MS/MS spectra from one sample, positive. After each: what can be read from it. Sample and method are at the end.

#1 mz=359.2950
149.132 ... 1000 <C11H17+> / 107.086 ... 937 <C8H11+> / 121.101 ... 777 <C9H13+> / 135.117 ... 766 <C10H15+> / 109.101 ... 661 <C8H13+> / 163.147 ... 620 <C12H19+> / 161.132 ... 600 <C12H17+> / 119.086 ... 397 <C9H11+> / 147.116 ... 374 <C11H15+> / 133.102 ... 349 <C10H13+> / 177.125 ... 330 / 95.085 ... 325 <C7H11+> / 195.138 ... 320 <C12H19O2+> / 209.153 ... 307 <C13H21O2+> / 175.147 ... 299 <C13H19+> / 359.293 ... 273 <precursor> / 249.184 ... 261 <C16H25O2+> / 151.112 ... 229 <C10H15O+> / 177.162 ... 228 <C13H21+> / 93.070 ... 220 <C7H9+> / 181.123 ... 218 <C11H17O2+> / 229.196 ... 218 <C17H25+> / 105.069 ... 215 <C8H9+> / 163.111 ... 209 <C11H15O+> / 123.116 ... 206 <C9H15+> / 189.162 ... 204 <C14H21+> / 231.176 ... 200 <C16H23O+> / 201.163 ... 194 <C15H21+>
Assignment: The ion is C24H39O2+. Likely class: Steroids and steroid derivatives. Retention time: 8.1 min.

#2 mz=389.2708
325.254 ... 1000 <C23H33O+ (CH2O2 + H2O lost)> / 147.117 ... 946 <C11H15+> / 145.102 ... 558 <C11H13+> / 353.249 ... 321 <C24H33O2+ (2 H2O lost)> / 307.243 ... 311 <C23H31+ (CH6O4 lost)> / 199.149 ... 292 <C15H19+> / 213.164 ... 261 <C16H21+> / 371.259 ... 233 <C24H35O3+ (H2O lost)> / 326.257 ... 205 / 159.118 ... 186 <C12H15+> / 211.148 ... 186 <C16H19+> / 335.238 ... 180 <C24H31O+ (3 H2O lost)> / 161.133 ... 177 <C12H17+> / 309.258 ... 172 <C23H33+ (CH4O4 lost)> / 197.133 ... 167 <C15H17+> / 119.086 ... 124 <C9H11+> / 105.070 ... 124 <C8H9+> / 133.102 ... 124 <C10H13+> / 201.164 ... 106 <C15H21+> / 229.159 ... 105 <C16H21O+> / 157.102 ... 105 <C12H13+> / 107.086 ... 103 <C8H11+> / 165.128 ... 93 <C11H17O+> / 185.133 ... 92 <C14H17+> / 243.138 ... 91 <C16H19O2+> / 215.179 ... 90 <C16H23+> / 355.264 ... 87 / 173.133 ... 86 <C13H17+>
Assignment: The ion is C24H37O4+. Likely class: Steroids and steroid derivatives. Retention time: 8.0 min.

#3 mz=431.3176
395.296 ... 1000 <C27H39O2+ (2 H2O lost)> / 145.101 ... 470 <C11H13+> / 269.191 ... 356 <C19H25O+> / 377.285 ... 341 <C27H37O+ (3 H2O lost)> / 396.298 ... 333 / 225.164 ... 270 <C17H21+> / 251.180 ... 255 / 287.201 ... 253 <C19H27O2+> / 413.307 ... 252 <C27H41O3+ (H2O lost)> / 169.102 ... 243 <C13H13+> / 159.117 ... 229 <C12H15+> / 157.101 ... 225 <C12H13+> / 143.085 ... 215 <C11H11+> / 171.117 ... 209 <C13H15+> / 183.118 ... 198 <C14H15+> / 313.217 ... 191 <C21H29O2+> / 133.102 ... 178 <C10H13+> / 235.170 ... 168 <C15H23O2+> / 161.096 ... 167 <C11H13O+> / 253.194 ... 167 <C19H25+> / 161.134 ... 165 <C12H17+> / 223.148 ... 159 <C17H19+> / 109.101 ... 156 <C8H13+> / 211.149 ... 151 <C16H19+> / 147.117 ... 141 <C11H15+> / 295.206 ... 137 / 367.300 ... 136 <C26H39O+ (CH2O2 + H2O lost)> / 197.132 ... 130 <C15H17+>
Assignment: The ion is C27H43O4+. Likely class: Steroids and steroid derivatives. Retention time: 8.0 min.

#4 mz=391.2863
355.264 ... 1000 <C24H35O2+ (2 H2O lost)> / 327.269 ... 808 <C23H35O+ (CH2O2 + H2O lost)> / 309.258 ... 659 <C23H33+ (CH6O4 lost)> / 215.180 ... 573 <C16H23+> / 147.117 ... 529 <C11H15+> / 161.133 ... 519 <C12H17+> / 337.254 ... 428 <C24H33O+ (3 H2O lost)> / 199.148 ... 333 <C15H19+> / 145.101 ... 323 <C11H13+> / 201.164 ... 317 <C15H21+> / 133.101 ... 314 <C10H13+> / 159.117 ... 298 <C12H15+> / 213.164 ... 267 <C16H21+> / 356.268 ... 238 / 373.274 ... 207 <C24H37O3+ (H2O lost)> / 149.133 ... 206 <C11H17+> / 187.148 ... 185 <C14H19+> / 175.149 ... 180 <C13H19+> / 107.086 ... 173 <C8H11+> / 319.242 ... 166 <C24H31+ (H8O4 lost)> / 105.070 ... 162 <C8H9+> / 119.086 ... 158 <C9H11+> / 173.133 ... 153 <C13H17+> / 328.273 ... 137 / 185.133 ... 134 <C14H17+> / 135.117 ... 133 <C10H15+> / 157.102 ... 133 <C12H13+> / 310.262 ... 128
Assignment: [M+H]+ of 12-Ketolithocholic acid (C24H38O4); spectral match. CC(CCC(=O)O)C1CCC2C3CCC4CC(O)CCC4(C)C3CC(=O)C12C. Retention time: 7.5 min.

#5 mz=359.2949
149.132 ... 1000 <C11H17+> / 135.116 ... 964 <C10H15+> / 107.087 ... 556 <C8H11+> / 109.100 ... 553 <C8H13+> / 121.101 ... 516 <C9H13+> / 359.294 ... 429 <precursor> / 187.148 ... 396 <C14H19+> / 95.086 ... 368 <C7H11+> / 163.149 ... 363 <C12H19+> / 195.137 ... 294 <C12H19O2+> / 177.163 ... 291 <C13H21+> / 133.101 ... 262 <C10H13+> / 249.184 ... 251 <C16H25O2+> / 147.118 ... 227 <C11H15+> / 181.123 ... 210 <C11H17O2+> / 119.087 ... 196 <C9H11+> / 173.132 ... 187 <C13H17+> / 159.116 ... 182 <C12H15+> / 177.126 ... 181 <C12H17O+> / 213.161 ... 179 <C16H21+> / 263.200 ... 178 <C17H27O2+ (C7H12 lost)> / 235.171 ... 173 <C15H23O2+> / 201.166 ... 164 / 175.146 ... 157 / 135.082 ... 153 <C9H11O+> / 123.118 ... 150 <C9H15+> / 163.112 ... 149 <C11H15O+> / 131.085 ... 146
Assignment: [M+H-H2O]+, C24H40O3, C1CC(C(C)CCC(=O)O)C2(C)CCC3C(CCC4CC(O)CCC43C)C12, Lithocholic acid [level 2]. Retention time: 8.0 min.

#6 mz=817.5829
355.264 ... 1000 <C24H35O2+> / 373.274 ... 623 <C24H37O3+> / 356.266 ... 291 / 374.277 ... 140 / 337.251 ... 51 <C24H33O+> / 245.153 ... 36 / 357.270 ... 34 / 375.281 ... 28 / 319.241 ... 21 / 391.284 ... 19 / 213.162 ... 17 / 261.184 ... 16 / 159.117 ... 16 / 320.242 ... 14 / 338.257 ... 13 / 259.168 ... 12 / 247.168 ... 11 / 241.196 ... 11 / 227.142 ... 10
Assignment: Ion formula probably C48H81O10+. Retention time: 7.1 min.
Ranked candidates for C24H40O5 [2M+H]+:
cholic acid, CC(CCC(=O)O)C1CCC2C3C(O)CC4CC(O)CCC4(C)C3CC(O)C12C: 30%
none of these: 70%

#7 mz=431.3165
413.306 ... 1000 <C27H41O3+ (H2O lost)> / 159.116 ... 385 <C12H15+> / 414.309 ... 361 / 137.046 ... 306 / 133.065 ... 300 <C9H9O+> / 367.299 ... 254 <C26H39O+ (CH2O2 + H2O lost)> / 287.199 ... 244 <C19H27O2+> / 145.102 ... 239 <C11H13+> / 253.194 ... 231 <C19H25+> / 396.297 ... 202 / 199.148 ... 196 <C15H19+> / 239.179 ... 195 <C18H23+> / 171.115 ... 187 <C13H15+> / 147.116 ... 187 <C11H15+> / 119.085 ... 182 <C9H11+> / 241.196 ... 172 <C18H25+> / 161.132 ... 168 <C12H17+> / 135.116 ... 167 <C10H15+> / 157.102 ... 167 <C12H13+> / 213.162 ... 161 <C16H21+> / 254.202 ... 150 / 227.179 ... 147 <C17H23+> / 255.212 ... 147 <C19H27+> / 133.100 ... 145 <C10H13+> / 183.117 ... 144 <C14H15+> / 215.178 ... 142 <C16H23+> / 131.086 ... 141 <C10H11+> / 109.100 ... 138 <C8H13+>
Assignment: The ion is C27H43O4+. Retention time: 7.6 min.

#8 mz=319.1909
165.091 ... 1000 <C10H13O2+> / 203.107 ... 553 <C13H15O2+> / 166.097 ... 234 / 137.097 ... 186 <C9H13O+> / 217.119 ... 154 / 177.090 ... 152 <C11H13O2+> / 149.096 ... 141 <C10H13O+> / 189.090 ... 140 <C12H13O2+> / 147.115 ... 137 / 157.098 ... 128 / 255.175 ... 123 <C18H23O+ (CH2O2 + H2O lost)> / 109.101 ... 120 <C8H13+> / 135.081 ... 120 <C9H11O+> / 219.134 ... 111 / 215.103 ... 108 / 301.184 ... 107 / 173.103 ... 102 / 189.127 ... 98 <C13H17O+> / 219.103 ... 94 <C13H15O3+> / 205.123 ... 88 <C13H17O2+> / 175.114 ... 85 / 191.106 ... 85 <C12H15O2+> / 211.111 ... 83 / 149.062 ... 82 / 161.096 ... 82 <C11H13O+> / 190.093 ... 80 / 283.170 ... 80 <C19H23O2+ (2 H2O lost)> / 257.131 ... 78
Assignment: C19H27O4+; most likely C19H26O4 as [M+H]+. No structure assigned. Retention time: 7.0 min.

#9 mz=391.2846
215.179 ... 1000 <C16H23+> / 327.269 ... 647 <C23H35O+ (CH2O2 + H2O lost)> / 355.264 ... 586 <C24H35O2+ (2 H2O lost)> / 159.116 ... 373 <C12H15+> / 161.132 ... 342 <C12H17+> / 147.117 ... 323 <C11H15+> / 213.164 ... 271 <C16H21+> / 309.259 ... 270 <C23H33+ (CH6O4 lost)> / 199.148 ... 251 <C15H19+> / 145.101 ... 234 <C11H13+> / 201.164 ... 234 <C15H21+> / 328.272 ... 230 / 373.276 ... 216 <C24H37O3+ (H2O lost)> / 133.101 ... 206 <C10H13+> / 121.100 ... 198 <C9H13+> / 337.253 ... 194 <C24H33O+ (3 H2O lost)> / 157.102 ... 190 <C12H13+> / 216.184 ... 190 / 247.170 ... 190 <C16H23O2+> / 95.085 ... 181 <C7H11+> / 105.069 ... 172 <C8H9+> / 187.149 ... 169 <C14H19+> / 119.085 ... 139 <C9H11+> / 171.116 ... 138 <C13H15+> / 202.167 ... 133 / 241.195 ... 131 <C18H25+> / 261.185 ... 130 <C17H25O2+> / 109.101 ... 122 <C8H13+>
Assignment: The ion is C24H39O4+. This ion alone may not settle the call. Retention time: 7.4 min.

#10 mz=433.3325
255.212 ... 1000 <C19H27+> / 273.222 ... 564 <C19H29O+> / 147.117 ... 310 <C11H15+> / 161.133 ... 216 <C12H17+> / 173.133 ... 214 <C13H17+> / 256.213 ... 196 / 159.118 ... 174 <C12H15+> / 415.317 ... 168 <C27H43O3+ (H2O lost)> / 274.225 ... 159 / 253.199 ... 138 / 257.221 ... 131 / 416.328 ... 131 / 145.102 ... 126 <C11H13+> / 135.116 ... 124 <C10H15+> / 357.276 ... 118 <C24H37O2+ (C3H8O2 lost)> / 107.085 ... 114 <C8H11+> / 199.148 ... 108 <C15H19+> / 113.061 ... 107 <C6H9O2+> / 381.314 ... 100 / 162.134 ... 98 / 231.175 ... 98 <C16H23O+> / 187.152 ... 91 / 121.101 ... 89 <C9H13+> / 433.330 ... 82 <precursor> / 109.102 ... 81 <C8H13+> / 149.131 ... 79 <C11H17+> / 157.099 ... 72 <C12H13+> / 133.106 ... 72
Assignment: C27H45O4+; most likely C27H44O4 as [M+H]+. No structure assigned. Retention time: 8.2 min.

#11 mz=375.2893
355.263 ... 1000 / 147.117 ... 440 <C11H15+> / 145.100 ... 412 <C11H13+> / 356.266 ... 389 / 213.162 ... 363 <C16H21+> / 159.118 ... 295 <C12H15+> / 254.204 ... 287 / 133.102 ... 272 <C10H13+> / 161.133 ... 245 <C12H17+> / 149.134 ... 245 <C11H17+> / 245.155 ... 230 <C16H21O2+> / 339.271 ... 224 <C24H35O+ (2 H2O lost)> / 109.100 ... 206 <C8H13+> / 197.132 ... 193 / 239.180 ... 190 / 187.149 ... 185 <C14H19+> / 163.149 ... 182 <C12H19+> / 157.100 ... 181 <C12H13+> / 119.085 ... 179 <C9H11+> / 107.086 ... 170 <C8H11+> / 201.160 ... 170 / 357.277 ... 167 <C24H37O2+ (H2O lost)> / 199.149 ... 166 <C15H19+> / 131.086 ... 162 <C10H11+> / 185.132 ... 159 <C14H17+> / 247.164 ... 153 / 193.119 ... 150 / 215.179 ... 148 <C16H23+>
Assignment: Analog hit: 1,3,12-Trihydroxycholan-24-oic acid | CC(CCC(=O)O)C1CCC2C3CCC4CC(O)CC(O)C4(C)C3CC(O)C12C | [M+H-H2O]+ | delta -15.9949 | -O. Ion formula C24H39O3+. The formula is firmer than the structure. Retention time: 7.2 min.

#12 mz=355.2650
161.132 ... 1000 <C12H17+> / 147.117 ... 547 <C11H15+> / 149.132 ... 539 <C11H17+> / 105.070 ... 531 <C8H9+> / 135.117 ... 517 <C10H15+> / 215.179 ... 508 <C16H23+> / 119.086 ... 482 <C9H11+> / 107.086 ... 479 <C8H11+> / 145.100 ... 469 <C11H13+> / 201.164 ... 441 <C15H21+> / 121.102 ... 432 <C9H13+> / 175.148 ... 431 <C13H19+> / 195.137 ... 380 <C12H19O2+> / 207.140 ... 379 <C13H19O2+> / 173.131 ... 345 <C13H17+> / 133.102 ... 341 <C10H13+> / 247.168 ... 338 <C16H23O2+> / 109.102 ... 323 <C8H13+> / 275.201 ... 307 <C18H27O2+ (C6H8 lost)> / 199.148 ... 296 <C15H19+> / 163.147 ... 284 <C12H19+> / 243.213 ... 276 <C18H27+> / 159.117 ... 269 <C12H15+> / 187.148 ... 269 <C14H19+> / 203.177 ... 243 <C15H23+> / 261.183 ... 242 <C17H25O2+ (C7H10 lost)> / 189.164 ... 238 <C14H21+> / 135.079 ... 229 <C9H11O+>
Assignment: The ion is C24H35O2+. Likely class: Steroids and steroid derivatives. Retention time: 7.5 min.

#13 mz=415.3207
143.084 ... 1000 <C11H11+> / 145.102 ... 942 <C11H13+> / 397.309 ... 781 <C27H41O2+ (H2O lost)> / 169.102 ... 762 <C13H13+> / 253.195 ... 751 <C19H25+> / 379.300 ... 736 <C27H39O+ (2 H2O lost)> / 109.102 ... 732 <C8H13+> / 295.144 ... 727 / 251.180 ... 708 / 183.117 ... 676 <C14H15+> / 216.104 ... 642 / 223.148 ... 642 <C17H19+> / 279.209 ... 624 / 225.166 ... 614 <C17H21+> / 271.204 ... 612 <C19H27O+> / 166.085 ... 608 / 155.087 ... 588 <C12H11+> / 197.133 ... 554 <C15H17+> / 171.115 ... 521 / 209.134 ... 519 <C16H17+> / 361.288 ... 509 <C27H37+ (3 H2O lost)> / 130.065 ... 504 / 185.130 ... 483 <C14H17+> / 119.084 ... 457 <C9H11+> / 415.322 ... 451 <precursor> / 175.114 ... 440 / 269.191 ... 440 <C19H25O+> / 255.211 ... 416 <C19H27+>
Assignment: The ion is C27H43O3+. Retention time: 6.7 min.

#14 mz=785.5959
357.281 ... 1000 <C24H37O2+> / 358.284 ... 289 / 339.269 ... 170 <C24H35O+> / 375.290 ... 81 <C24H39O3+> / 340.273 ... 45 / 355.264 ... 42 <C24H35O2+> / 373.273 ... 39 / 321.258 ... 32 / 135.117 ... 31 / 359.285 ... 29 / 161.132 ... 27 / 261.185 ... 24 / 247.169 ... 24 / 221.154 ... 24 / 147.117 ... 21 / 175.148 ... 19 / 235.170 ... 18 / 215.180 ... 17 / 149.133 ... 17 / 376.294 ... 16 / 195.138 ... 15 / 243.211 ... 15 / 356.268 ... 14 / 207.138 ... 14 / 275.201 ... 14 / 209.153 ... 13 / 337.253 ... 13 / 223.170 ... 12
Assignment: The ion is C48H81O8+. Likely class: Steroids and steroid derivatives. Retention time: 7.8 min.
Ranked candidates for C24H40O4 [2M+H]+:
ChenoDeoxyCholic acid, CC(CCC(=O)O)C1CCC2C3C(O)CC4CC(O)CCC4(C)C3CCC12C: 30%
Hyodeoxycholic acid, CC(CCC(=O)O)C1CCC2C3CC(O)C4CC(O)CCC4(C)C3CCC12C: 6%
none of these: 64%

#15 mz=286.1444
201.055 ... 1000 <C12H9O3+ (C5H11N lost)> / 135.044 ... 315 <C8H7O2+> / 171.045 ... 278 <C11H7O2+> / 115.054 ... 268 <C9H7+> / 143.049 ... 226 <C10H7O+> / 173.059 ... 146 <C11H9O2+> / 202.058 ... 133 / 286.144 ... 107 <precursor> / 159.045 ... 58 <C10H7O2+> / 151.101 ... 43 / 174.064 ... 39 / 136.050 ... 37 / 203.058 ... 30 / 159.114 ... 28 / 112.076 ... 28 / 219.172 ... 26 / 144.055 ... 24 / 179.087 ... 24 / 214.097 ... 23 / 202.120 ... 22 / 186.100 ... 20 / 97.978 ... 19 / 217.073 ... 19 / 231.150 ... 19 / 112.114 ... 19 / 147.066 ... 19 / 146.039 ... 19 / 116.061 ... 18
Assignment: C17H19NO3, [M+H]+: Piperine or an isomer (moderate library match). O=C(C=CC=Cc1ccc2c(c1)OCO2)N1CCCCC1. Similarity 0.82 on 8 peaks. Retention time: 7.6 min.

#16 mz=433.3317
145.101 ... 1000 <C11H13+> / 169.101 ... 878 <C13H13+> / 397.312 ... 850 <C27H41O2+ (2 H2O lost)> / 251.181 ... 779 / 143.086 ... 682 <C11H11+> / 343.165 ... 621 / 171.117 ... 596 <C13H15+> / 309.123 ... 596 / 183.114 ... 498 / 197.130 ... 453 <C15H17+> / 415.319 ... 439 <C27H43O3+ (H2O lost)> / 279.211 ... 433 / 127.042 ... 395 / 159.116 ... 394 <C12H15+> / 297.222 ... 386 / 225.165 ... 374 <C17H21+> / 271.203 ... 371 <C19H27O+> / 223.147 ... 339 <C17H19+> / 310.124 ... 331 / 199.148 ... 314 <C15H19+> / 379.298 ... 311 <C27H39O+ (3 H2O lost)> / 398.313 ... 305 / 157.102 ... 287 <C12H13+> / 109.101 ... 286 <C8H13+> / 162.113 ... 280 / 121.101 ... 279 <C9H13+> / 105.069 ... 269 <C8H9+> / 187.147 ... 266 <C14H19+>
Assignment: The ion is C27H45O4+. Retention time: 6.7 min.
Ranked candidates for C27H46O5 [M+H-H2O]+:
Anhydroscymnol, CC(CCC1OCC1CO)C1CCC2C3C(O)CC4CC(O)CCC4(C)C3CC(O)C12C: 21%
none of these: 79%

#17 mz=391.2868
355.265 ... 1000 <C24H35O2+ (2 H2O lost)> / 327.270 ... 782 <C23H35O+ (CH2O2 + H2O lost)> / 309.259 ... 753 <C23H33+ (CH6O4 lost)> / 215.180 ... 645 <C16H23+> / 161.133 ... 641 <C12H17+> / 147.117 ... 568 <C11H15+> / 337.254 ... 540 <C24H33O+ (3 H2O lost)> / 201.164 ... 435 <C15H21+> / 199.148 ... 412 <C15H19+> / 145.102 ... 397 <C11H13+> / 159.117 ... 351 <C12H15+> / 213.165 ... 344 <C16H21+> / 133.102 ... 300 <C10H13+> / 187.149 ... 237 <C14H19+> / 107.086 ... 225 <C8H11+> / 119.086 ... 225 <C9H11+> / 105.070 ... 217 <C8H9+> / 373.275 ... 204 <C24H37O3+ (H2O lost)> / 149.132 ... 198 <C11H17+> / 121.102 ... 191 <C9H13+> / 319.243 ... 190 <C24H31+ (H8O4 lost)> / 135.117 ... 184 <C10H15+> / 356.268 ... 184 / 175.148 ... 169 <C13H19+> / 185.133 ... 167 <C14H17+> / 227.179 ... 167 <C17H23+> / 173.133 ... 161 <C13H17+> / 310.261 ... 161
Assignment: [M+H]+ of 12-Ketolithocholic acid (C24H38O4); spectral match. CC(CCC(=O)O)C1CCC2C3CCC4CC(O)CCC4(C)C3CC(=O)C12C. Retention time: 7.5 min.

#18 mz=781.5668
373.278 ... 1000 <C24H37O3+> / 355.267 ... 994 <C24H35O2+> / 309.261 ... 751 <C23H33+> / 391.288 ... 510 <C24H39O4+> / 374.280 ... 421 / 356.268 ... 356 / 337.255 ... 340 / 310.263 ... 214 / 392.290 ... 176 / 338.257 ... 84 / 145.102 ... 49 <C11H13+> / 375.282 ... 49 / 319.243 ... 49 <C24H31+> / 215.180 ... 46 <C16H23+> / 327.270 ... 45 <C23H35O+> / 357.272 ... 43 / 245.154 ... 37 / 149.133 ... 26 / 393.291 ... 25 / 255.175 ... 24 / 259.170 ... 23 / 201.164 ... 19 / 311.266 ... 18 / 373.908 ... 17 / 247.169 ... 16 / 199.149 ... 16 / 213.164 ... 15 / 163.149 ... 14
Assignment: The ion is C48H77O8+. Retention time: 7.8 min.

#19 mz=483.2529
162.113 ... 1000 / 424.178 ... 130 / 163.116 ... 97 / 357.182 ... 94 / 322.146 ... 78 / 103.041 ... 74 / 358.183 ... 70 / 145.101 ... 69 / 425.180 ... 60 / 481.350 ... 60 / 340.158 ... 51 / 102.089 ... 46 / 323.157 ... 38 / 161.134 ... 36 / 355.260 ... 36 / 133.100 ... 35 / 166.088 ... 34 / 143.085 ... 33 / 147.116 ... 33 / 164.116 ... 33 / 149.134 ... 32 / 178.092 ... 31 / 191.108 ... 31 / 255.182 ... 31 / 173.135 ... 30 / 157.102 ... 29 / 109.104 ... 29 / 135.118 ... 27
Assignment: Not annotated. Retention time: 7.1 min.

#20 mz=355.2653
145.102 ... 1000 <C11H13+> / 309.258 ... 998 <C23H33+ (CH2O2 lost)> / 149.132 ... 456 <C11H17+> / 147.117 ... 367 <C11H15+> / 199.148 ... 304 <C15H19+> / 133.101 ... 282 <C10H13+> / 159.118 ... 272 <C12H15+> / 119.086 ... 263 <C9H11+> / 161.133 ... 239 <C12H17+> / 135.117 ... 208 <C10H15+> / 247.168 ... 205 <C16H23O2+> / 201.164 ... 205 <C15H21+> / 107.086 ... 178 <C8H11+> / 227.181 ... 172 <C17H23+> / 310.258 ... 170 / 146.104 ... 169 / 215.180 ... 167 <C16H23+> / 185.132 ... 165 <C14H17+> / 173.133 ... 165 <C13H17+> / 355.263 ... 164 <precursor> / 261.185 ... 158 <C17H25O2+ (C7H10 lost)> / 121.102 ... 157 <C9H13+> / 175.148 ... 145 <C13H19+> / 211.150 ... 144 <C16H19+> / 187.149 ... 135 <C14H19+> / 337.253 ... 127 <C24H33O+ (H2O lost)> / 109.101 ... 124 <C8H13+> / 221.154 ... 118 <C14H21O2+>
Assignment: The ion is C24H35O2+. May be an in-source fragment. Retention time: 7.8 min.

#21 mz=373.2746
355.263 ... 1000 <C24H35O2+ (H2O lost)> / 357.279 ... 718 / 133.103 ... 553 <C10H13+> / 135.118 ... 446 <C10H15+> / 159.116 ... 444 <C12H15+> / 131.086 ... 443 <C10H11+> / 215.179 ... 438 <C16H23+> / 161.131 ... 434 <C12H17+> / 121.101 ... 385 <C9H13+> / 199.148 ... 362 <C15H19+> / 175.147 ... 318 <C13H19+> / 145.102 ... 308 <C11H13+> / 147.116 ... 302 <C11H15+> / 201.163 ... 302 <C15H21+> / 187.148 ... 278 <C14H19+> / 247.169 ... 265 <C16H23O2+> / 107.085 ... 253 <C8H11+> / 119.087 ... 252 <C9H11+> / 243.209 ... 246 <C18H27+> / 105.071 ... 235 <C8H9+> / 211.149 ... 234 <C16H19+> / 163.148 ... 233 <C12H19+> / 213.164 ... 230 <C16H21+> / 157.101 ... 227 <C12H13+> / 301.217 ... 221 <C20H29O2+ (C4H8O lost)> / 195.138 ... 219 <C12H19O2+> / 163.111 ... 218 <C11H15O+> / 229.160 ... 202 <C16H21O+>
Assignment: The ion is C24H37O3+. Retention time: 7.4 min.

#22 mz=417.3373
211.147 ... 1000 <C16H19+> / 381.314 ... 973 <C27H41O+ (2 H2O lost)> / 133.100 ... 775 <C10H13+> / 159.117 ... 772 <C12H15+> / 251.180 ... 628 / 357.280 ... 608 <C24H37O2+ (C3H8O lost)> / 161.131 ... 602 <C12H17+> / 145.101 ... 531 <C11H13+> / 109.102 ... 483 <C8H13+> / 147.116 ... 464 <C11H15+> / 107.086 ... 455 <C8H11+> / 201.163 ... 452 <C15H21+> / 143.085 ... 432 <C11H11+> / 213.163 ... 432 <C16H21+> / 119.086 ... 431 <C9H11+> / 175.147 ... 416 <C13H19+> / 255.209 ... 406 <C19H27+> / 199.149 ... 401 <C15H19+> / 105.070 ... 400 <C8H9+> / 253.196 ... 389 / 173.131 ... 360 <C13H17+> / 131.085 ... 354 <C10H11+> / 149.132 ... 345 <C11H17+> / 169.101 ... 339 <C13H13+> / 135.116 ... 333 <C10H15+> / 382.318 ... 306 / 215.180 ... 302 <C16H23+> / 121.101 ... 287 <C9H13+>
Assignment: The ion is C27H45O3+. Retention time: 7.7 min.

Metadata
Listed for the study as a whole: Homo sapiens, Rattus norvegicus
Acquired on: maXis
Preparation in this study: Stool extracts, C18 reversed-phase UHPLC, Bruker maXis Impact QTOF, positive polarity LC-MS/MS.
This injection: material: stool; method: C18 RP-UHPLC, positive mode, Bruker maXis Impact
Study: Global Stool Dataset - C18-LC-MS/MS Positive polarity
